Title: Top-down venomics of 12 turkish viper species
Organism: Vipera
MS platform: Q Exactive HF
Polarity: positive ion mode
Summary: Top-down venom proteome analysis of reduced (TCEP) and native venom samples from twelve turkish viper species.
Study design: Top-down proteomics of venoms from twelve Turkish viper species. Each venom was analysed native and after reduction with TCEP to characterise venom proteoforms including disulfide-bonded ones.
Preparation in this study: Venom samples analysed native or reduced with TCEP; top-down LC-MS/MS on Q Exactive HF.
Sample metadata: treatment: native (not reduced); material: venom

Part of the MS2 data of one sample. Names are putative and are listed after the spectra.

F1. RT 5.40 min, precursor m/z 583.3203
'70.0658','42' "C4H8N+" / '112.0873','8' "C5H10N3+" / '140.0820','7' "C6H10N3O+" / '158.0926','8' "C6H12N3O2+" / '175.1191','10' "C6H15N4O2+" / '212.1395','7' "C10H18N3O2+" / '219.1001','9' "C9H11N6O+" / '219.1018','11' "C13H15O3+" / '255.1453','50' / '583.3201','100' "C25H43N8O8+ (precursor)".
F2. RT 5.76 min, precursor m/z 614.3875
'70.0658','27' "C4H8N+" / '72.0815','13' "C4H10N+" / '86.0970','11' "C5H12N+" / '129.1025','20' "C6H13N2O+" / '147.1130','20' "C6H15N2O2+" / '226.1552','18' "C11H20N3O2+" / '240.1344','54' "C11H18N3O3+" / '244.1658','100' "C11H22N3O3+" / '258.1451','18' "C11H20N3O4+" / '614.3875','16' "C28H52N7O8+ (precursor)".
F3. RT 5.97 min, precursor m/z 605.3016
'219.1075','6' / '352.1479','12' / '449.2007','48' / '515.2590','12' / '545.2695','100' "C24H38N6NaO7+ (loss of CH4N2O)" / '546.2535','15' / '546.2728','17' / '587.2913','32' "C25H40N8NaO7+ (loss of H2O)" / '588.2754','8' "C25H39N7NaO8+ (loss of NH3)" / '605.3019','48' "C25H42N8NaO8+ (precursor)".
F4. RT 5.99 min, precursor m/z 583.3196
'60.0451','26' "C2H6NO+" / '70.0658','100' "C4H8N+" / '71.0691','16' / '112.0872','18' "C5H10N3+" / '115.0869','18' "C5H11N2O+" / '140.0819','23' "C6H10N3O+" / '158.0925','18' "C6H12N3O2+" / '175.1191','24' "C6H15N4O2+" / '255.1452','82' / '256.1485','59'.
F5. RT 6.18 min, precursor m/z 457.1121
'81.0341','23' "C5H5O+" / '117.0550','19' "C5H9O3+" / '219.0994','18' / '243.0878','77' / '341.1246','21' / '359.1351','100' "C17H19N4O5+ (loss of H3PO4)" / '396.0957','24' "C16H19N3O7P+ (loss of CH3NO2)" / '414.1062','16' "C16H21N3O8P+ (loss of HNCO)" / '421.0909','17' "C17H18N4O7P+ (loss of 2 H2O)" / '439.1015','89' "C17H20N4O8P+ (loss of H2O)".
F6. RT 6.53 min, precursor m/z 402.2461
'70.0658','3' / '74.0971','100' "C4H12N+" / '86.0970','5' "C5H12N+" / '175.1192','20' "C6H15N4O2+" / '183.1625','8' / '200.1396','16' "C9H18N3O2+" / '202.1076','9' "C9H16NO4+" / '228.1345','3' / '385.2195','5' "C16H29N6O5+ (loss of NH3)" / '402.2462','22' "C16H32N7O5+ (precursor)".
F7. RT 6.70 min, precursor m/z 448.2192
'70.0658','11' "C4H8N+" / '84.0814','10' "C5H10N+" / '94.0656','7' "C6H8N+" / '129.1025','100' "C6H13N2O+" / '163.0867','9' "C9H11N2O+" / '192.0656','17' "C10H10NO3+" / '209.0922','8' "C10H13N2O3+" / '222.1238','15' "C11H16N3O2+" / '240.1344','24' "C11H18N3O3+" / '303.3293','6'.
F8. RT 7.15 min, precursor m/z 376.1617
'115.0506','17' "C4H7N2O2+" / '132.0810','13' "C9H10N+" / '159.0919','41' "C10H11N2+" / '188.0708','100' "C11H10NO2+" / '189.0741','9' / '205.0974','60' "C11H13N2O2+" / '216.1133','20' "C12H14N3O+" / '219.0949','9' / '244.1083','12' "C13H14N3O2+" / '262.1188','33' "C13H16N3O3+".
F9. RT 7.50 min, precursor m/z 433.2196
'70.0658','20' "C4H8N+" / '112.0873','10' "C5H10N3+" / '120.0811','19' "C8H10N+" / '166.0864','15' "C9H12NO2+" / '209.0922','19' "C10H13N2O3+" / '251.1140','10' "C11H15N4O3+" / '268.1405','15' "C11H18N5O3+" / '286.1510','100' "C11H20N5O4+" / '287.1544','11' / '433.2195','55' "C20H29N6O5+ (precursor)".
F10. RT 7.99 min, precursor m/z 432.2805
'70.0658','38' / '84.0450','5' / '84.0814','8' / '89.0603','100' "C4H9O2+" / '91.0580','9' / '110.0717','10' / '120.0811','6' / '133.0862','48' "C6H13O3+" / '177.1124','9' "C8H17O4+" / '303.3311','7'.
F11. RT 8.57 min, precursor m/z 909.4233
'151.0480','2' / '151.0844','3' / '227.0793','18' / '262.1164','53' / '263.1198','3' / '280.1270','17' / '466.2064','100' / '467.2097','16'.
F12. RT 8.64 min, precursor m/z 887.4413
'84.0814','9' "C5H10N+" / '129.1025','100' "C6H13N2O+" / '130.1058','17' / '188.0708','24' "C11H10NO2+" / '205.0974','15' "C11H13N2O2+" / '222.1239','15' "C11H16N3O2+" / '240.1344','90' "C11H18N3O3+" / '241.1377','32' / '444.2243','45' / '445.2276','46'.
F13. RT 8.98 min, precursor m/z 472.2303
'70.0658','10' "C4H8N+" / '112.0873','10' "C5H10N3+" / '159.0919','12' "C10H11N2+" / '188.0708','25' "C11H10NO2+" / '205.0974','14' "C11H13N2O2+" / '209.0923','12' "C10H13N2O3+" / '268.1405','17' "C11H18N5O3+" / '286.1511','100' "C11H20N5O4+" / '287.1544','8' / '472.2305','43' "C22H30N7O5+ (precursor)".
F14. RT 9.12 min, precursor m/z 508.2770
'86.0970','100' "C5H12N+" / '131.1181','23' "C6H15N2O+" / '166.0865','13' "C9H12NO2+" / '208.0970','5' "C11H14NO3+" / '212.1031','4' "C9H14N3O3+" / '219.0866','8' "C9H15O6+" / '225.1235','9' "C11H17N2O3+" / '242.1501','14' "C11H20N3O3+" / '267.1340','6' "C13H19N2O4+" / '360.1556','5' "C18H22N3O5+".
F15. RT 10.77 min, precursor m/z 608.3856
'72.0815','3' / '87.0446','12' "C4H7O2+" / '89.0603','100' "C4H9O2+" / '90.0636','2' / '133.0861','45' "C6H13O3+" / '134.0895','3' / '177.1123','8' "C8H17O4+" / '303.3287','3' / '303.3314','3'.
F16. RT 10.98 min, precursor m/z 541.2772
'116.0709','27' "C5H10NO2+" / '129.1024','66' "C6H13N2O+" / '159.0918','100' "C10H11N2+" / '222.1238','48' "C11H16N3O2+" / '240.1343','66' "C11H18N3O3+" / '279.1452','63' "C13H19N4O3+" / '285.1234','52' / '302.1500','20' / '398.2188','35' "C21H28N5O3+" / '426.2135','63' "C22H28N5O4+".
F17. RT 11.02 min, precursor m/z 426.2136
'84.0814','58' "C5H10N+" / '129.1025','94' "C6H13N2O+" / '132.0810','18' "C9H10N+" / '159.0918','68' "C10H11N2+" / '170.0602','28' "C11H8NO+" / '222.1239','100' "C11H16N3O2+" / '240.1344','23' "C11H18N3O3+" / '279.1453','34' "C13H19N4O3+" / '343.1765','18' "C18H23N4O3+ (loss of C4H5NO)" / '426.2136','40' "C22H28N5O4+ (precursor)".
F18. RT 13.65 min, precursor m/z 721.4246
'70.0658','26' "C4H8N+" / '129.1025','16' "C6H13N2O+" / '213.1235','34' "C10H17N2O3+" / '219.0731','23' "C6H11N4O5+" / '226.1552','100' "C11H20N3O2+" / '307.2130','15' / '325.2234','25' / '410.2399','17' / '491.2978','35' / '509.3086','53' "C24H41N6O6+".
F19. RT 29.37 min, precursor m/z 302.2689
'57.0706','3' "C4H9+" / '73.0291','16' "C3H5O2+" / '88.0762','9' "C4H10NO+" / '102.0918','3' "C5H12NO+" / '134.0813','2' "C5H12NO3+" / '230.2480','13' "C14H32NO+ (loss of C3H4O2)" / '256.2635','27' "C16H34NO+ (loss of CH2O2)" / '257.2669','4' / '284.2585','3' "C17H34NO2+ (loss of H2O)" / '302.2690','100' "C17H36NO3+ (precursor)".
F20. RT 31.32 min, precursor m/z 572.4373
'57.0706','13' "C4H9+" / '71.0862','15' "C5H11+" / '73.0654','5' "C4H9O+" / '74.0971','8' / '85.1018','19' "C6H13+" / '89.0602','100' "C4H9O2+" / '133.0861','41' "C6H13O3+" / '177.1123','6' "C8H17O4+" / '218.7578','8' / '218.7623','5'.

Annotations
F1 (583.3203): Ion C25H43N8O8+, likely [M+H]+ of C25H42N8O8; structure open. Class: Polypeptides.
F2 (614.3875): Ion C28H52N7O8+, likely [M+H]+ of C28H51N7O8; structure open. Class: Polypeptides.
F3 (605.3016): Ion C25H42N8NaO8+, likely [M+Na]+ of C25H42N8O8; structure open. Another ion of the same compound would help confirm this.
F4 (583.3196): Ion C25H43N8O8+, likely [M+H]+ of C25H42N8O8; structure open. Class: Polypeptides.
F5 (457.1121): Putatively flavin mononucleotide (C17H21N4O9P, [M+H]+): Cc1cc2nc3c(=O)[nH]c(=O)nc-3n(CC(O)C(O)C(O)COP(=O)(O)O)c2cc1C
F6 (402.2461): Ion C16H32N7O5+, likely [M+H]+ of C16H31N7O5; structure open. Class: Polypeptides.
F7 (448.2192): Ion C21H30N5O6+, likely [M+H]+ of C21H29N5O6; structure open.
Candidates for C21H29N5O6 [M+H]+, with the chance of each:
- NCCCCC(NC(=O)C1CCC(=O)N1)C(=O)NC(CC(=O)c1ccccc1N)C(=O)O (in silico) 0.16
- other 0.84
F8 (376.1617): Ion C17H22N5O5+, likely [M+H]+ of C17H21N5O5; structure open. Class: Polypeptides.
Candidates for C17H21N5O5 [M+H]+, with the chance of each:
- NCC(=O)NCC(=O)NCC(=O)NC(Cc1c[nH]c2ccccc12)C(=O)O (in silico) 0.16
- other 0.84
F9 (433.2196): Ion C20H29N6O5+, likely [M+H]+ of C20H28N6O5; structure open.
Candidates, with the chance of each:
- N=C(N)NCCCC(NC(=O)C1CCC(=O)N1)C(=O)NC(Cc1ccccc1)C(=O)O as [M+H]+ (in silico) 0.14
- Glu-Arg-Phe, NC(N)=NCCCC(NC(=O)C(N)CCC(=O)O)C(=O)NC(Cc1ccccc1)C(=O)O as [M+H-H2O]+ 0.04
- other 0.82
F10 (432.2805): Ion formula C18H42NO10+; adduct and structure open.
F11 (909.4233): Ion formula C44H58N10NaO10+; adduct and structure open.
F12 (887.4413): Ion formula C44H59N10O10+; adduct and structure open. Class: Carboxylic acids and derivatives.
Candidates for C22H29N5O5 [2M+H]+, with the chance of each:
- NCCCCC(NC(=O)C1CCC(=O)N1)C(=O)NC(Cc1c[nH]c2ccccc12)C(=O)O 0.30
- other 0.70
F13 (472.2303): Ion C22H30N7O5+, likely [M+H]+ of C22H29N7O5; structure open. Class: Carboxylic acids and derivatives.
F14 (508.2770): Ion C24H38N5O7+, likely [M+H]+ of C24H37N5O7; structure open.
Candidates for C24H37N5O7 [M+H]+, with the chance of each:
- CCC(C)C(N)C(=O)NC(CCC(N)=O)C(=O)NC(C(=O)NC(Cc1ccccc1)C(=O)O)C(C)O (in silico) 0.12
- other 0.88
F15 (608.3856): Formula C26H54O14, ion [M+NH4]+. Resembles HO-PEG13-OH (OCCOCCOCCOCCOCCOCCOCCOCCOCCOCCOCCOCCOCCO) but not peak for peak; possibly an isomer.
F16 (541.2772): Ion C27H37N6O6+, likely [M+H]+ of C27H36N6O6; structure open.
F17 (426.2136): Ion formula C22H28N5O4+; adduct and structure open.
F18 (721.4246): Ion C34H57N8O9+, likely [M+H]+ of C34H56N8O9; structure open.
Candidates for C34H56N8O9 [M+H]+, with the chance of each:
- CC(C)C(NC(=O)C(CCCCN)NC(=O)C1CCCN1C(=O)C(CO)NC(=O)C1CCCN1)C(=O)N1CCCC1C(=O)N1CCCC1C(=O)O (in silico) 0.12
- other 0.88
F19 (302.2689): Ion C17H36NO3+, likely [M+H]+ of C17H35NO3; structure open.
F20 (572.4373): Ion formula C28H62NO10+; adduct and structure open. Class: Organooxygen compounds.
